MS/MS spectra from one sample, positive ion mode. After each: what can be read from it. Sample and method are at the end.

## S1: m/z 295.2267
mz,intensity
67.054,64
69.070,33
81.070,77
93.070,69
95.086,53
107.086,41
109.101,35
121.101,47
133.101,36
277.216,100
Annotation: Composition C18H31O3+; not identified further. RT 5.4 min.
Peaks: 67.054 C5H7+ | 69.070 C5H9+ | 81.070 C6H9+ | 93.070 C7H9+ | 95.086 C7H11+ | 107.086 C8H11+ | 109.101 C8H13+ | 133.101 C10H13+ | 277.216 C18H29O2+

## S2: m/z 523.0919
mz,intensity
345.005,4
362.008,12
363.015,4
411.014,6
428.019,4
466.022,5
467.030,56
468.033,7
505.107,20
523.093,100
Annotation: No confident match or formula. RT 5.4 min.

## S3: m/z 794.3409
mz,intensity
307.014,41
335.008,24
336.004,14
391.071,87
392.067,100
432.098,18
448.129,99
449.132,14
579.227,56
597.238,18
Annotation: Unassigned. RT 5.4 min.

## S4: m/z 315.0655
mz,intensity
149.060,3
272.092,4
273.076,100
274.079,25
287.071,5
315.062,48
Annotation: No confident match or formula. RT 5.4 min.

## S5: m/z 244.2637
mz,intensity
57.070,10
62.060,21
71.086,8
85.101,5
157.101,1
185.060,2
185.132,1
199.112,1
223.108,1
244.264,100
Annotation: Ion C15H34NO+, likely [M+H]+ of C15H33NO; structure open. RT 5.5 min.
Peaks: 57.070 C4H9+ | 62.060 C2H8NO+ | 71.086 C5H11+ | 85.101 C6H13+ | 244.264 C15H34NO+ (precursor)
Candidates for C15H33NO [M+H]+, with the chance of each: 2-(tridecan-2-ylamino)ethanol, CCCCCCCCCCCC(C)NCCO: 0.15 | not listed: 0.85

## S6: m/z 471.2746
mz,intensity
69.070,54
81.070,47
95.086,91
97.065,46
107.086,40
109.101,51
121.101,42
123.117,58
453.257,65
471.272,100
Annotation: Composition C28H39O6+; not identified further. RT 5.5 min.
Peaks: 69.070 C5H9+ | 81.070 C6H9+ | 95.086 C7H11+ | 97.065 C6H9O+ | 107.086 C8H11+ | 109.101 C8H13+ | 123.117 C9H15+ | 471.272 C28H39O6+ (precursor)

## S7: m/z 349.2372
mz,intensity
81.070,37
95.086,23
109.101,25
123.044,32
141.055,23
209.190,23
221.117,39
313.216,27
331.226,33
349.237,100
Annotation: Composition C21H33O4+; not identified further. RT 5.5 min.
Peaks: 81.070 C6H9+ | 95.086 C7H11+ | 109.101 C8H13+ | 123.044 C7H7O2+ | 141.055 C7H9O3+ | 209.190 C14H25O+ | 221.117 C13H17O3+ | 313.216 C21H29O2+ | 331.226 C21H31O3+ | 349.237 C21H33O4+ (precursor)

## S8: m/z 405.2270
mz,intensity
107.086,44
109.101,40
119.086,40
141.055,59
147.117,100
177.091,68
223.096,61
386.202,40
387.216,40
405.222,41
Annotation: Composition C23H33O6+; not identified further. RT 5.5 min.
Peaks: 107.086 C8H11+ | 109.101 C8H13+ | 119.086 C9H11+ | 141.055 C7H9O3+ | 147.117 C11H15+ | 177.091 C11H13O2+ | 223.096 C12H15O4+ | 387.216 C23H31O5+

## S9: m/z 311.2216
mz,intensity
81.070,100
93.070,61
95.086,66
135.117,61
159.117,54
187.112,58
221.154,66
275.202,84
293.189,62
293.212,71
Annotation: Composition C18H31O4+; not identified further. RT 5.5 min.
Peaks: 81.070 C6H9+ | 93.070 C7H9+ | 95.086 C7H11+ | 135.117 C10H15+ | 159.117 C12H15+ | 221.154 C14H21O2+ | 293.212 C18H29O3+

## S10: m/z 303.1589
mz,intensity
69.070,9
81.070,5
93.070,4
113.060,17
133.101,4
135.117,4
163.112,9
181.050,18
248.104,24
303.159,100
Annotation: Tentative composition C18H23O4+. RT 5.5 min.
Peaks: 69.070 C5H9+ | 81.070 C6H9+ | 93.070 C7H9+ | 113.060 C6H9O2+ | 133.101 C10H13+ | 135.117 C10H15+ | 163.112 C11H15O+ | 181.050 C9H9O4+ | 248.104 C14H16O4+• | 303.159 C18H23O4+ (precursor)

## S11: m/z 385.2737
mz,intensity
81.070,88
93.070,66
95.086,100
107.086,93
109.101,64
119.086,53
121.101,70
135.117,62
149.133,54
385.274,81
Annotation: Composition C25H37O3+; not identified further. RT 5.6 min.
Peaks: 81.070 C6H9+ | 93.070 C7H9+ | 95.086 C7H11+ | 107.086 C8H11+ | 109.101 C8H13+ | 119.086 C9H11+ | 135.117 C10H15+ | 149.133 C11H17+ | 385.274 C25H37O3+ (precursor)

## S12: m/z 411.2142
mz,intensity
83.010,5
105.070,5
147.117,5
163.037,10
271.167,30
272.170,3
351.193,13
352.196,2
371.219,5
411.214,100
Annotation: Ion C23H32NaO5+, likely [M+Na]+ of C23H32O5; structure open. RT 5.6 min.
Peaks: 83.010 C2H4NaO2+ | 105.070 C8H9+ | 147.117 C11H15+ | 163.037 C7H8NaO3+ | 271.167 C16H24NaO2+ | 351.193 C21H28NaO3+ | 411.214 C23H32NaO5+ (precursor)

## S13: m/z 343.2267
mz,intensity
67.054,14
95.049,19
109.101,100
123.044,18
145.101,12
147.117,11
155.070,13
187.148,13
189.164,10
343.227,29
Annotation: Composition C22H31O3+; not identified further. RT 5.6 min.
Peaks: 67.054 C5H7+ | 95.049 C6H7O+ | 109.101 C8H13+ | 123.044 C7H7O2+ | 145.101 C11H13+ | 147.117 C11H15+ | 155.070 C8H11O3+ | 187.148 C14H19+ | 189.164 C14H21+ | 343.227 C22H31O3+ (precursor)

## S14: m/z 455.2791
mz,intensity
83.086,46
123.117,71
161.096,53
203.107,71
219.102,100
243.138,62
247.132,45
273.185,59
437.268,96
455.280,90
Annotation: Composition C28H39O5+; not identified further. RT 5.6 min.
Peaks: 83.086 C6H11+ | 123.117 C9H15+ | 161.096 C11H13O+ | 203.107 C13H15O2+ | 219.102 C13H15O3+ | 243.138 C16H19O2+ | 247.132 C15H19O3+ | 273.185 C18H25O2+ | 437.268 C28H37O4+ | 455.280 C28H39O5+ (precursor)

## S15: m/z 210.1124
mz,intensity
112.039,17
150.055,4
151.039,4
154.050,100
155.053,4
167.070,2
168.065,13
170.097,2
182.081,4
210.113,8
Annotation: Composition C11H16NO3+; not identified further. RT 5.6 min.
Peaks: 112.039 C5H6NO2+ | 151.039 C8H7O3+ | 154.050 C7H8NO3+ | 168.065 C8H10NO3+ | 210.113 C11H16NO3+ (precursor)

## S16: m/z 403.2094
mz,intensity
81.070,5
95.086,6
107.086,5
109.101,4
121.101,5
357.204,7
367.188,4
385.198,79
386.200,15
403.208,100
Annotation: Ion C21H32NaO6+, likely [M+Na]+ of C21H32O6; structure open. RT 5.6 min.
Peaks: 81.070 C6H9+ | 95.086 C7H11+ | 107.086 C8H11+ | 109.101 C8H13+ | 357.204 C20H30NaO4+ | 385.198 C21H30NaO5+ | 403.208 C21H32NaO6+ (precursor)

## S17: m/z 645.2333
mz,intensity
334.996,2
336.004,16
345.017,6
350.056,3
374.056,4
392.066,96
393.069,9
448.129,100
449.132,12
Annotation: Not annotated. RT 5.6 min.

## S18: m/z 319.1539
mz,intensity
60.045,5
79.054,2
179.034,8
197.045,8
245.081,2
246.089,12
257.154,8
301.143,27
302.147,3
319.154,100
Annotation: Composition C18H23O5+; not identified further. RT 5.6 min.
Peaks: 79.054 C6H7+ | 179.034 C9H7O4+ | 197.045 C9H9O5+ | 245.081 C14H13O4+ | 246.089 C14H14O4+• | 257.154 C17H21O2+ | 301.143 C18H21O4+ | 319.154 C18H23O5+ (precursor)

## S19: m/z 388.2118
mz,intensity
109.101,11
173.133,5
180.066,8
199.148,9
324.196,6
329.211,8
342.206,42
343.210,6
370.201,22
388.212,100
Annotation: Ion C22H30NO5+, likely [M+H]+ of C22H29NO5; structure open. RT 5.6 min.
Peaks: 109.101 C8H13+ | 173.133 C13H17+ | 180.066 C9H10NO3+ | 199.148 C15H19+ | 324.196 C21H26NO2+ | 329.211 C21H29O3+ | 342.206 C21H28NO3+ | 370.201 C22H28NO4+ | 388.212 C22H30NO5+ (precursor)

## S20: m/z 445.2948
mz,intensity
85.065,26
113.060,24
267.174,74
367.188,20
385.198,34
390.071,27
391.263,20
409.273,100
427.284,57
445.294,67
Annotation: Composition C27H41O5+; not identified further. RT 5.7 min.
Peaks: 85.065 C5H9O+ | 113.060 C6H9O2+ | 267.174 C19H23O+ | 391.263 C27H35O2+ | 409.273 C27H37O3+ | 427.284 C27H39O4+ | 445.294 C27H41O5+ (precursor)

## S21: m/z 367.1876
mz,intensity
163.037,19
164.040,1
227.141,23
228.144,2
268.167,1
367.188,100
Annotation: Ion C21H28NaO4+, likely [M+Na]+ of C21H28O4; structure open. RT 5.7 min.
Peaks: 163.037 C7H8NaO3+ | 227.141 C14H20NaO+ | 367.188 C21H28NaO4+ (precursor)
Candidates for C21H28O4 [M+Na]+, with the chance of each: CC1CC(=O)C2=C(O1)OC1(C)CCC3C(C)(C)C=CC(=O)C3(C)C1C2: 0.16 | CC1CC2=C(CC3C(C)(CCC4C(C)(C)C=CC(=O)C43C)O2)C(=O)O1: 0.09 | CC(C=O)=CCCC(C)C1=CCC2(C)OC3=C(CC12)C(=O)CCC3O: 0.05 | not listed: 0.70

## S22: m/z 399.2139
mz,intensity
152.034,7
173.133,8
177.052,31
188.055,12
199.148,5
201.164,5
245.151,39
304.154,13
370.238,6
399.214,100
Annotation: Ion C22H32NaO5+, likely [M+Na]+ of C22H32O5; structure open. RT 5.7 min.
Peaks: 173.133 C13H17+ | 177.052 C8H10NaO3+ | 199.148 C15H19+ | 201.164 C15H21+ | 245.151 C14H22NaO2+ | 399.214 C22H32NaO5+ (precursor)

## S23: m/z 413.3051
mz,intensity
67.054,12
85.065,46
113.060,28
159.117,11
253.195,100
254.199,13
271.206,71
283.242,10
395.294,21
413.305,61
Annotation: Composition C27H41O3+; not identified further. Likely class: Steroids and steroid derivatives. RT 5.7 min.
Peaks: 67.054 C5H7+ | 85.065 C5H9O+ | 113.060 C6H9O2+ | 159.117 C12H15+ | 253.195 C19H25+ | 271.206 C19H27O+ | 283.242 C21H31+ | 395.294 C27H39O2+ | 413.305 C27H41O3+ (precursor)

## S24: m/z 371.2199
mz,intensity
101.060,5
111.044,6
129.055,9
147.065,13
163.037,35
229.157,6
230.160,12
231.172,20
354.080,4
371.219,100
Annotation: Ion C21H32NaO4+, likely [M+Na]+ of C21H32O4; structure open. RT 5.7 min.
Peaks: 101.060 C5H9O2+ | 111.044 C6H7O2+ | 129.055 C6H9O3+ | 147.065 C6H11O4+ | 163.037 C7H8NaO3+ | 229.157 C14H22NaO+ | 231.172 C14H24NaO+ | 371.219 C21H32NaO4+ (precursor)

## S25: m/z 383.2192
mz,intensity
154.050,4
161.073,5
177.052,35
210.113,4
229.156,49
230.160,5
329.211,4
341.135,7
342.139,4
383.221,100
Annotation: Ion C22H32NaO4+, likely [M+Na]+ of C22H32O4; structure open. RT 5.7 min.
Peaks: 177.052 C8H10NaO3+ | 229.156 C14H22NaO+ | 329.211 C21H29O3+ | 383.221 C22H32NaO4+ (precursor)

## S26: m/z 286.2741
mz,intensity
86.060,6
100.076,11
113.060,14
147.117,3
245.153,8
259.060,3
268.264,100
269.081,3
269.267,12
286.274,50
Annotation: Ion C17H36NO2+, likely [M+H]+ of C17H35NO2; structure open. RT 5.7 min.
Peaks: 86.060 C4H8NO+ | 100.076 C5H10NO+ | 113.060 C6H9O2+ | 268.264 C17H34NO+ | 286.274 C17H36NO2+ (precursor)

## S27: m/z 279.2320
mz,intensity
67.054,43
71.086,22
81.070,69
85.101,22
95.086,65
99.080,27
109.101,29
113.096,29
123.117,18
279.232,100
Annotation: Composition C18H31O2+; not identified further. Likely class: Fatty Acyls. RT 5.7 min.
Peaks: 67.054 C5H7+ | 71.086 C5H11+ | 81.070 C6H9+ | 85.101 C6H13+ | 95.086 C7H11+ | 99.080 C6H11O+ | 109.101 C8H13+ | 113.096 C7H13O+ | 123.117 C9H15+ | 279.232 C18H31O2+ (precursor)

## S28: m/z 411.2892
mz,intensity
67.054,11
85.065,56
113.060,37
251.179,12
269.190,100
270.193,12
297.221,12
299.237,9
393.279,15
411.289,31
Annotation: Composition C27H39O3+; not identified further. Likely class: Steroids and steroid derivatives. RT 5.7 min.
Peaks: 67.054 C5H7+ | 85.065 C5H9O+ | 113.060 C6H9O2+ | 251.179 C19H23+ | 269.190 C19H25O+ | 297.221 C21H29O+ | 299.237 C21H31O+ | 393.279 C27H37O2+ | 411.289 C27H39O3+ (precursor)

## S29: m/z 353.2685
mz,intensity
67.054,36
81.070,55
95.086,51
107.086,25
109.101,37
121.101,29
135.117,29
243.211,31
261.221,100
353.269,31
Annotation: Composition C21H37O4+; not identified further. RT 5.7 min.
Peaks: 67.054 C5H7+ | 81.070 C6H9+ | 95.086 C7H11+ | 107.086 C8H11+ | 109.101 C8H13+ | 135.117 C10H15+ | 243.211 C18H27+ | 261.221 C18H29O+ | 353.269 C21H37O4+ (precursor)

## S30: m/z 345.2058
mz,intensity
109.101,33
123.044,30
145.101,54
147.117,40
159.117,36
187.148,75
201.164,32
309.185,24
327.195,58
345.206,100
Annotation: Composition C21H29O4+; not identified further. RT 5.7 min.
Peaks: 109.101 C8H13+ | 123.044 C7H7O2+ | 145.101 C11H13+ | 147.117 C11H15+ | 159.117 C12H15+ | 187.148 C14H19+ | 201.164 C15H21+ | 309.185 C21H25O2+ | 327.195 C21H27O3+ | 345.206 C21H29O4+ (precursor)

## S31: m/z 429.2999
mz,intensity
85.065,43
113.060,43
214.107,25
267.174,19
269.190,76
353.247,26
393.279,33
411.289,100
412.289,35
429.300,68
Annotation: Composition C27H41O4+; not identified further. Likely class: Steroids and steroid derivatives. RT 5.8 min.
Peaks: 85.065 C5H9O+ | 113.060 C6H9O2+ | 267.174 C19H23O+ | 269.190 C19H25O+ | 353.247 C24H33O2+ | 393.279 C27H37O2+ | 411.289 C27H39O3+ | 429.300 C27H41O4+ (precursor)

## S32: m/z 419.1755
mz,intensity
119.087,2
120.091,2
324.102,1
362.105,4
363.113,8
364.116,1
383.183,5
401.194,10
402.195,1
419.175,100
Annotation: Unknown. RT 5.8 min.

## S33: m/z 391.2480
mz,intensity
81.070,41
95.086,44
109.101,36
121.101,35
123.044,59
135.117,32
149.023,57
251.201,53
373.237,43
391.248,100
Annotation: Composition C23H35O5+; not identified further. RT 5.8 min.
Peaks: 81.070 C6H9+ | 95.086 C7H11+ | 109.101 C8H13+ | 123.044 C7H7O2+ | 135.117 C10H15+ | 149.023 C8H5O3+ | 251.201 C16H27O2+ | 373.237 C23H33O4+ | 391.248 C23H35O5+ (precursor)

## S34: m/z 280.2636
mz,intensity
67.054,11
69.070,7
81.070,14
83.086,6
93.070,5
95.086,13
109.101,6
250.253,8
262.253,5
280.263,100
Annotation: Composition C18H34NO+; not identified further. RT 5.8 min.
Peaks: 67.054 C5H7+ | 69.070 C5H9+ | 81.070 C6H9+ | 83.086 C6H11+ | 93.070 C7H9+ | 95.086 C7H11+ | 109.101 C8H13+ | 250.253 C17H32N+ | 262.253 C18H32N+ | 280.263 C18H34NO+ (precursor)

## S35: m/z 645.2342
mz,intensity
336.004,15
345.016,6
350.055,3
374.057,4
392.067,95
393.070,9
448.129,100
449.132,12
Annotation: No confident match or formula. RT 5.8 min.

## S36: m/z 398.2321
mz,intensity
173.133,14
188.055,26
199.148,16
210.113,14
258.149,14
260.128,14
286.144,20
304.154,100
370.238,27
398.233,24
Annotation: Tentative composition C24H32NO4+. RT 5.8 min.
Peaks: 173.133 C13H17+ | 199.148 C15H19+ | 210.113 C11H16NO3+ | 258.149 C16H20NO2+ | 260.128 C15H18NO3+ | 286.144 C17H20NO3+ | 304.154 C17H22NO4+ | 370.238 C23H32NO3+ | 398.233 C24H32NO4+ (precursor)
Candidates for C24H31NO4 [M+H]+, with the chance of each: Altercrasin E, CC=CC1C=C2C=CC3CC(C)CCC3C2(C)C(=O)C12C(=O)NC(C(C)O)C2=O: 0.14 | CC=CC=CC1C=CC2CC(C)C=CC2C1(C)C(O)=C1C(=O)NC(C(C)O)C1=O (in silico): 0.07 | not listed: 0.79

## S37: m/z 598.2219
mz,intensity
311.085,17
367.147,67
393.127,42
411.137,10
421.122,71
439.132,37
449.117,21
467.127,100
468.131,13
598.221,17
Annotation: Unassigned. RT 5.8 min.

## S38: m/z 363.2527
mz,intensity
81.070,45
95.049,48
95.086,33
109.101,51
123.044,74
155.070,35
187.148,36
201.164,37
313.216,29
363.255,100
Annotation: Composition C22H35O4+; not identified further. RT 5.8 min.
Peaks: 81.070 C6H9+ | 95.049 C6H7O+ | 95.086 C7H11+ | 109.101 C8H13+ | 123.044 C7H7O2+ | 155.070 C8H11O3+ | 187.148 C14H19+ | 201.164 C15H21+ | 313.216 C21H29O2+ | 363.255 C22H35O4+ (precursor)

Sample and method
Organism: Alternaria
MS platform: Q Exactive
This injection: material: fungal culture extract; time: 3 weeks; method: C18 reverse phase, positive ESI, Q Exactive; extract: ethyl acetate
Data set: Chemical and Genetic Fungal Diversity
